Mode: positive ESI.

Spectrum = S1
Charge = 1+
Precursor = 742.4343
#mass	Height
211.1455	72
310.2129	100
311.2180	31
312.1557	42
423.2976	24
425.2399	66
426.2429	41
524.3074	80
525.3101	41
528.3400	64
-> Likely formula C34H59N7O11 ([M+H]+, ion C34H60N7O11+). Confidence 0.92. RT 228 s.
Annotated peaks: 525.3101 = C22H45N4O10+; 310.2129 = C16H28N3O3+

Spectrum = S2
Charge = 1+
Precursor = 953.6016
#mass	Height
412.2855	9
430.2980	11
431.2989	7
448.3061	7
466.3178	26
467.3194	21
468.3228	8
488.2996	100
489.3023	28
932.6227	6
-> Composition C52H86N2NaO12+; not identified further. Likely class: Steroids and steroid derivatives. Confidence 1.00. RT 303 s.
Annotated peaks: 467.3194 = C23H47O9+; 466.3178 = C26H44NO6+; 448.3061 = C26H42NO5+; 412.2855 = C26H38NO3+
Ranked candidates for C26H43NO6 [2M+Na]+: glycocholic acid, CC(CCC(=O)NCC(=O)O)C1CCC2C3C(O)CC4CC(O)CCC4(C)C3CC(O)C12C 30%; not listed 70%

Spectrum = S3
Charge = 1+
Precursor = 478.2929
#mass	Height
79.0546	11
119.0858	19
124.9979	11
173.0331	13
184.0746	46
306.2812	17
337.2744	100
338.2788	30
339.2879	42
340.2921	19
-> Composition C23H45NO7P+; not identified further. Likely class: Glycerophospholipids. Confidence 0.98. RT 382 s.
Annotated peaks: 339.2879 = C21H39O3+; 337.2744 = C21H37O3+; 184.0746 = C12H10NO+; 119.0858 = C9H11+; 79.0546 = C6H7+

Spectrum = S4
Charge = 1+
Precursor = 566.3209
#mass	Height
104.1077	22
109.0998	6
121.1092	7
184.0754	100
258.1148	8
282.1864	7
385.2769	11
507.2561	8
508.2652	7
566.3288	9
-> Composition C28H50NNaO7P+; not identified further. Another ion of the same compound would help confirm this. Confidence 0.91. RT 392 s.
Annotated peaks: 282.1864 = C19H24NO+; 184.0754 = C12H10NO+; 104.1077 = C5H14NO+

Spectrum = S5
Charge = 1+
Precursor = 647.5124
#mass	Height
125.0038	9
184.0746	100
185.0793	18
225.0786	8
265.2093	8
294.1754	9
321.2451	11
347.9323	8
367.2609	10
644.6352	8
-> sphingomyelin; SM 30:1;O2; C35H71N2O6P; [M+H]+. Sum composition; the individual chains are not resolved. RT 539 s.
Annotated peaks: 367.2609 = C18H40O5P+; 184.0746 = C12H10NO+

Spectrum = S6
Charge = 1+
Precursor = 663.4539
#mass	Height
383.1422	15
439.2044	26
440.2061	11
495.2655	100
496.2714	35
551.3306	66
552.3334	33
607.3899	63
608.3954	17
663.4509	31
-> Level 2: Tris(2,4-di-tert-butylphenyl)phosphate | C42H63O4P | [M+H]+ | CC(C)(C)c1ccc(OP(=O)(Oc2ccc(C(C)(C)C)cc2C(C)(C)C)Oc2ccc(C(C)(C)C)cc2C(C)(C)C)c(C(C)(C)C)c1. Compound class: Organic phosphoric acids and derivatives. RT 635 s.
Annotated peaks: 663.4509 = C42H64O4P+ (precursor); 607.3899 = C38H56O4P+ (C4H8 lost); 551.3306 = C34H48O4P+; 495.2655 = C30H40O4P+; 439.2044 = C26H32O4P+; 383.1422 = C22H24O4P+

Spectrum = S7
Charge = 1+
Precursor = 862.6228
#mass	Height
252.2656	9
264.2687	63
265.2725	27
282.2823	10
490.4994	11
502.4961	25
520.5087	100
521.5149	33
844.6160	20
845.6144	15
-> Hex2Cer 18:1;O2/16:0, C46H87NO13, [M+H]+ (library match). Class: dihexosylceramide. RT 635 s.
Annotated peaks: 844.6160 = C46H86NO12+ (H2O lost); 520.5087 = C34H66NO2+; 502.4961 = C34H64NO+; 490.4994 = C33H64NO+; 264.2687 = C18H34N+

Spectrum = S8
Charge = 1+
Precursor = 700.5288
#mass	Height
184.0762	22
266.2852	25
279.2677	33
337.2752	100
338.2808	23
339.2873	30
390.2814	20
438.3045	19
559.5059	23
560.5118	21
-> Composition C39H75NO7P+; not identified further. Likely class: Glycerophospholipids. Confidence 0.98. RT 712 s.
Annotated peaks: 559.5059 = C37H67O3+; 339.2873 = C21H39O3+; 279.2677 = C19H35O+; 266.2852 = C18H36N+; 184.0762 = C12H10NO+

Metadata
Species named by the depositors: Pseudomonas aeruginosa group
Mass spectrometer: maXis
Material: sputum (uncultured)
Health: cystic fibrosis
Dataset: WinCF pH Experiments
Repository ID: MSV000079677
